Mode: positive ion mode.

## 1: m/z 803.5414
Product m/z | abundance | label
411.252 | 29 | C26H35O4+
412.251 | 10 | 
413.264 | 100 | C24H38NaO4+
414.267 | 26 | 
415.277 | 16 | 
416.286 | 4 | 
471.307 | 4 | 
Result: Composition C48H76NaO8+; not identified further. Retention 352 s.

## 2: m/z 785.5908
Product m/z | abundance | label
135.116 | 3 | 
321.257 | 3 | 
339.268 | 14 | C24H35O+
340.272 | 4 | 
357.278 | 100 | C24H37O2+
358.281 | 28 | 
359.285 | 4 | 
375.288 | 7 | C24H39O3+
Result: Composition C48H81O8+; not identified further. Retention 358 s.
Possible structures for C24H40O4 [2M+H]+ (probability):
Deoxycholic acid, CC(CCC(=O)O)C1CCC2C3CCC4CC(O)CCC4(C)C3CC(O)C12C: 0.30
ChenoDeoxyCholic acid, CC(CCC(=O)O)C1CCC2C3C(O)CC4CC(O)CCC4(C)C3CCC12C: 0.13
Hyodeoxycholic acid, CC(CCC(=O)O)C1CCC2C3CC(O)C4CC(O)CCC4(C)C3CCC12C: 0.05
CC(CCC(=O)O)C1CCC2C3CCC4CC(O)CCC4(C)C3C(O)CC12C: 0.04
1beta,3alpha-Dihydroxy-5beta-cholan-24-oic Acid, CC(CCC(=O)O)C1CCC2C3CCC4CC(O)CC(O)C4(C)C3CCC12C: 0.03
something else: 0.45

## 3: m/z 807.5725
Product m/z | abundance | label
413.266 | 100 | 
414.269 | 43 | 
415.279 | 31 | C24H40NaO4+
416.284 | 7 | 
Result: Composition C48H80NaO8+; not identified further. Retention 360 s.
Possible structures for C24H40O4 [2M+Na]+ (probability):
ChenoDeoxyCholic acid, CC(CCC(=O)O)C1CCC2C3C(O)CC4CC(O)CCC4(C)C3CCC12C: 0.12
Hyodeoxycholic acid, CC(CCC(=O)O)C1CCC2C3CC(O)C4CC(O)CCC4(C)C3CCC12C: 0.09
CC(CCC(=O)O)C1CCC2C3CCC4CC(O)CCC4(C)C3C(O)CC12C: 0.07
Isodeoxycholic acid, CC(CCC(=O)O)C1CCC2C3C(O)CC4CCCCC4(C)C3CC(O)C12C: 0.03
something else: 0.69

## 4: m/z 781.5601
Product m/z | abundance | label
145.101 | 4 | 
215.179 | 4 | 
309.257 | 64 | C23H33+
310.260 | 16 | 
319.241 | 4 | 
327.267 | 4 | C23H35O+
337.252 | 23 | C24H33O+
338.256 | 5 | 
355.263 | 95 | C24H35O2+
356.266 | 25 | 
373.273 | 100 | C24H37O3+
374.276 | 26 | 
391.283 | 37 | C24H39O4+
392.288 | 10 | 
Result: Composition C48H77O8+; not identified further. Likely class: Steroids and steroid derivatives. Retention 363 s.

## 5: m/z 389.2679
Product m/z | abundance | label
107.085 | 20 | C8H11+
133.101 | 22 | C10H13+
145.100 | 69 | C11H13+
147.116 | 100 | C11H15+
159.116 | 31 | C12H15+
161.132 | 25 | C12H17+
199.147 | 46 | C15H19+
213.163 | 43 | C16H21+
215.178 | 27 | C16H23+
307.242 | 30 | C23H31+ (loss of CH6O4)
309.257 | 50 | C23H33+ (loss of CH4O4)
325.251 | 83 | C23H33O+ (loss of CH2O2 + H2O)
353.246 | 28 | C24H33O2+ (loss of 2 H2O)
355.262 | 33 | 
Result: Composition C24H37O4+; not identified further. Likely class: Steroids and steroid derivatives. Retention 366 s.

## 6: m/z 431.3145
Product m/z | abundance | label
143.085 | 24 | C11H11+
145.100 | 43 | C11H13+
157.101 | 21 | C12H13+
159.116 | 19 | C12H15+
169.100 | 20 | C13H13+
171.116 | 22 | C13H15+
225.163 | 31 | C17H21+
251.179 | 25 | 
269.189 | 31 | C19H25O+
287.199 | 32 | C19H27O2+
377.282 | 35 | C27H37O+ (loss of 3 H2O)
395.293 | 100 | C27H39O2+ (loss of 2 H2O)
396.297 | 30 | 
413.304 | 23 | C27H41O3+ (loss of H2O)
Result: Composition C27H43O4+; not identified further. Retention 366 s.

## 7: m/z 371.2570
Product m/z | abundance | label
105.071 | 22 | 
107.085 | 17 | C8H11+
133.100 | 19 | C10H13+
145.101 | 78 | C11H13+
147.117 | 100 | C11H15+
159.114 | 23 | 
161.131 | 24 | C12H17+
199.149 | 46 | 
211.148 | 39 | C16H19+
213.163 | 33 | C16H21+
307.243 | 26 | 
309.256 | 17 | C23H33+ (loss of CH2O3)
325.252 | 52 | C23H33O+ (loss of CH2O2)
355.263 | 40 | 
Result: Composition C24H35O3+; not identified further. Likely class: Steroids and steroid derivatives. Retention 366 s.

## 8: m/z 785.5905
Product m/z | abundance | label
195.138 | 4 | 
215.179 | 3 | 
337.253 | 5 | 
339.267 | 9 | C24H35O+
355.263 | 15 | C24H35O2+
356.266 | 6 | 
357.278 | 100 | C24H37O2+
358.282 | 27 | 
359.285 | 3 | 
373.273 | 8 | C24H37O3+
Result: Composition C48H81O8+; not identified further. Retention 383 s.

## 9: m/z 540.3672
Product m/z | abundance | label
120.080 | 51 | C8H10N+
166.086 | 100 | C9H12NO2+
167.089 | 8 | 
211.146 | 8 | C16H19+
215.178 | 10 | C16H23+
229.158 | 11 | C16H21O+
248.127 | 9 | C14H18NO3+
297.220 | 6 | C21H29O+
321.257 | 29 | C24H33+
322.259 | 7 | 
339.267 | 46 | C24H35O+
340.271 | 13 | 
504.345 | 38 | C33H46NO3+ (loss of 2 H2O)
505.352 | 15 | C33H47NO3+•
Result: Level 2: Phe-DCA | C33H49NO5 | [M+H]+ | CC(CCC(=O)NC(Cc1ccccc1)C(=O)O)C1CCC2C3CCC4CC(O)CCC4(C)C3CC(O)C12C Could also be Phenylalanine conjugated chenodeoxycholic acid (CC(CCC(=O)NC(Cc1ccccc1)C(=O)O)C1CCC2C3C(O)CC4CC(O)CCC4(C)C3CCC12C). Retention 398 s.

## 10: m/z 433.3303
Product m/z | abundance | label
95.085 | 24 | C7H11+
119.085 | 19 | C9H11+
121.101 | 22 | C9H13+
133.101 | 21 | C10H13+
147.116 | 20 | C11H15+
159.115 | 22 | C12H15+
161.132 | 30 | C12H17+
199.148 | 27 | 
213.163 | 22 | C16H21+
215.179 | 18 | C16H23+
271.205 | 21 | C19H27O+
379.301 | 36 | 
397.309 | 100 | C27H41O2+ (loss of 2 H2O)
398.313 | 26 | 
Result: Composition C27H45O4+; not identified further. Retention 411 s.

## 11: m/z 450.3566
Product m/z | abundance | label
85.028 | 20 | C4H5O2+
95.084 | 13 | 
109.101 | 19 | C8H13+
133.102 | 10 | 
137.133 | 15 | C10H17+
144.104 | 12 | 
145.100 | 12 | C11H13+
147.117 | 15 | C11H15+
201.165 | 12 | 
379.296 | 10 | C27H39O+ (loss of H9NO3)
397.310 | 51 | C27H41O2+ (loss of 2 H2O + NH3)
398.314 | 17 | 
415.321 | 13 | C27H43O3+ (loss of H2O + NH3)
450.359 | 100 | precursor
Result: Composition C27H48NO4+; not identified further. Retention 411 s.
Possible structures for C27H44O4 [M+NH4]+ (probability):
Calcitetrol, C=C1C(=CC=C2CCCC3(C)C2CCC3C(C)CCC(O)C(C)(C)O)CC(O)CC1O: 0.47
3beta,7alpha-Dihydroxy-5-cholestenoate, CC(CCCC(C)C1CCC2C3C(O)C=C4CC(O)CCC4(C)C3CCC12C)C(=O)O: 0.08
1-alpha-25,26-dihydroxy-vitamin D3, C=C1C(=CC=C2CCCC3(C)C2CCC3C(C)CCCC(C)(O)CO)CC(O)CC1O: 0.04
something else: 0.41

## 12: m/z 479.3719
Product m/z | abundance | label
95.085 | 7 | C7H11+
109.101 | 7 | C8H13+
137.133 | 8 | C10H17+
149.095 | 9 | C10H13O+
165.090 | 100 | C10H13O2+
166.094 | 11 | 
177.091 | 9 | 
191.106 | 8 | C12H15O2+
203.106 | 9 | C13H15O2+
203.143 | 5 | C14H19O+
205.122 | 21 | C13H17O2+
217.122 | 7 | C14H17O2+
231.137 | 13 | C15H19O2+
425.342 | 12 | C29H45O2+ (loss of 3 H2O)
Result: Likely formula C29H50O5 ([M+H]+, ion C29H51O5+). Retention 423 s.
Possible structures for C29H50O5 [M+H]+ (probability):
Cc1c(C)c2c(c(C)c1O)CCC(C)(CCCC(C)CCCC(C)(O)CCC(O)C(C)(C)O)O2: 0.29
Cc1c(C)c2c(c(C)c1O)CCC(C)(CCCC(CO)CCCC(CO)CCCC(C)CO)O2: 0.09
CCC(O)C(O)CCC(C)(O)CCCC(C)CCCC1(C)CCc2c(C)c(O)c(C)c(C)c2O1: 0.08
something else: 0.54

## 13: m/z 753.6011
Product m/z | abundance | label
135.117 | 9 | C10H15+
149.132 | 12 | C11H17+
163.148 | 9 | C12H19+
177.163 | 8 | C13H21+
195.138 | 12 | C12H19O2+
209.153 | 8 | C13H21O2+
245.226 | 4 | C18H29+
249.184 | 10 | C16H25O2+
263.199 | 8 | C17H27O2+
323.273 | 12 | C24H35+
341.283 | 16 | C24H37O+
342.286 | 5 | 
359.294 | 100 | C24H39O2+
360.297 | 28 | 
Result: Composition C48H81O6+; not identified further. Retention 434 s.

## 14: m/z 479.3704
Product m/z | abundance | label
95.085 | 5 | C7H11+
123.116 | 5 | C9H15+
149.095 | 10 | C10H13O+
151.074 | 9 | C9H11O2+
163.110 | 7 | 
165.090 | 100 | C10H13O2+
166.094 | 14 | 
177.091 | 16 | C11H13O2+
191.105 | 7 | 
203.106 | 13 | C13H15O2+
205.121 | 18 | 
221.115 | 5 | 
425.337 | 9 | 
443.349 | 13 | C29H47O3+ (loss of 2 H2O)
Result: Likely formula C29H50O5 ([M+H]+, ion C29H51O5+). Likely class: Prenol lipids. Retention 458 s.
Possible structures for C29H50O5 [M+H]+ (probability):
Cc1c(C)c2c(c(C)c1O)CCC(C)(CCCC(C)CCCC(C)(O)CCC(O)C(C)(C)O)O2: 0.29
Cc1c(C)c2c(c(C)c1O)CCC(C)(CCCC(CO)CCCC(CO)CCCC(C)CO)O2: 0.09
CCC(O)C(O)CCC(C)(O)CCCC(C)CCCC1(C)CCc2c(C)c(O)c(C)c(C)c2O1: 0.08
something else: 0.54

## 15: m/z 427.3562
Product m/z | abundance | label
137.095 | 3 | 
149.096 | 11 | C10H13O+
163.111 | 7 | C11H15O+
165.090 | 100 | C10H13O2+
166.094 | 9 | 
175.112 | 4 | C12H15O+
177.090 | 12 | C11H13O2+
189.090 | 3 | 
191.105 | 8 | C12H15O2+
201.127 | 3 | 
203.105 | 8 | C13H15O2+
205.121 | 15 | C13H17O2+
219.136 | 6 | C14H19O2+
427.355 | 3 | precursor
Result: Composition C29H47O2+; not identified further. Retention 509 s.
Possible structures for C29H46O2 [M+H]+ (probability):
CC(C)=CCCC(C)=CCCC(C)CCCC1(C)CCc2c(C)c(O)c(C)c(C)c2O1: 0.48
something else: 0.52

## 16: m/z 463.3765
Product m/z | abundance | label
149.095 | 11 | C10H13O+
163.111 | 10 | C11H15O+
165.090 | 100 | C10H13O2+
166.094 | 12 | 
175.111 | 4 | C12H15O+
177.090 | 12 | C11H13O2+
191.106 | 12 | C12H15O2+
203.106 | 8 | C13H15O2+
205.122 | 18 | C13H17O2+
206.124 | 4 | 
219.136 | 6 | C14H19O2+
231.136 | 5 | C15H19O2+
427.356 | 15 | C29H47O2+ (loss of 2 H2O)
428.361 | 6 | 
Result: Likely formula C29H50O4 ([M+H]+, ion C29H51O4+). Retention 510 s.
Possible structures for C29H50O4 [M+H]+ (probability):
Cc1c(C)c2c(c(C)c1O)CCC(C)(CCCC(C)CCCC(C)(O)CCCC(C)(C)O)O2: 0.22
Cc1c(C)c2c(c(C)c1O)CCC(C)(CCCC(C)CC(O)CC(C)CCCC(C)(C)O)O2: 0.05
CC1=C(C)C(=O)C(CCC(C)(O)CCCC(C)CCCC(C)CCCC(C)CO)=C(C)C1=O: 0.04
something else: 0.69

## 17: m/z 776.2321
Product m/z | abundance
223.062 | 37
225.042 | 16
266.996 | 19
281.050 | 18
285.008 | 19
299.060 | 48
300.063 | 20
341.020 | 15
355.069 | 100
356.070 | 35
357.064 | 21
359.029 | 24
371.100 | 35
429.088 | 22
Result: Unassigned. Retention 609 s.

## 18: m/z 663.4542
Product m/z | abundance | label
383.139 | 6 | C22H24O4P+
439.206 | 38 | 
440.211 | 10 | 
441.210 | 4 | 
495.267 | 100 | 
496.270 | 31 | 
497.271 | 6 | 
551.327 | 63 | C34H48O4P+
552.331 | 27 | 
553.332 | 6 | 
607.390 | 37 | C38H56O4P+ (loss of C4H8)
608.395 | 16 | 
609.396 | 3 | 
663.451 | 17 | precursor
Result: [M+H]+, C42H63O4P, CC(C)(C)c1ccc(OP(=O)(Oc2ccc(C(C)(C)C)cc2C(C)(C)C)Oc2ccc(C(C)(C)C)cc2C(C)(C)C)c(C(C)(C)C)c1, Tris(2,4-di-tert-butylphenyl)phosphate [level 2]. Retention 687 s.

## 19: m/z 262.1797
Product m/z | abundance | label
119.084 | 8 | C9H11+
123.043 | 10 | C7H7O2+
133.065 | 7 | C9H9O+
138.103 | 9 | 
147.080 | 10 | C10H11O+
149.062 | 7 | 
161.096 | 25 | C11H13O+
164.108 | 7 | 
178.124 | 8 | 
179.108 | 10 | 
189.090 | 27 | C12H13O2+ (loss of C4H11N)
206.118 | 7 | C12H16NO2+ (loss of C4H8)
245.153 | 10 | C16H21O2+ (loss of NH3)
262.179 | 100 | precursor
Result: Composition C16H24NO2+; not identified further. Retention 730 s.

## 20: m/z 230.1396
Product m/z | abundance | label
66.033 | 6 | C4H4N+
82.065 | 7 | C5H8N+
100.956 | 4 | 
107.060 | 48 | C6H7N2+
117.955 | 4 | 
118.966 | 8 | 
124.087 | 87 | C6H10N3+
128.962 | 4 | 
131.061 | 4 | C8H7N2+ (loss of C4H9N3)
148.087 | 44 | C8H10N3+ (loss of C4H6N2)
149.083 | 19 | C7H9N4+ (loss of C5H7N)
172.087 | 7 | C10H10N3+ (loss of C2H6N2)
189.112 | 12 | C10H13N4+ (loss of C2H3N)
230.140 | 100 | precursor
Result: Composition C12H16N5+; not identified further. Retention 733 s.

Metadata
Species: Acinonyx jubatus
Mass spectrometer: maXis
Study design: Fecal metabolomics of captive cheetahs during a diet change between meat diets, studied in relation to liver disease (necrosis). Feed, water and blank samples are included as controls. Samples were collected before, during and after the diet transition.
Sample metadata: treatment: diet change to new meat diet; time: DAY 4; material: feces; health: healthy; method: C18 positive ESI maXis
Study: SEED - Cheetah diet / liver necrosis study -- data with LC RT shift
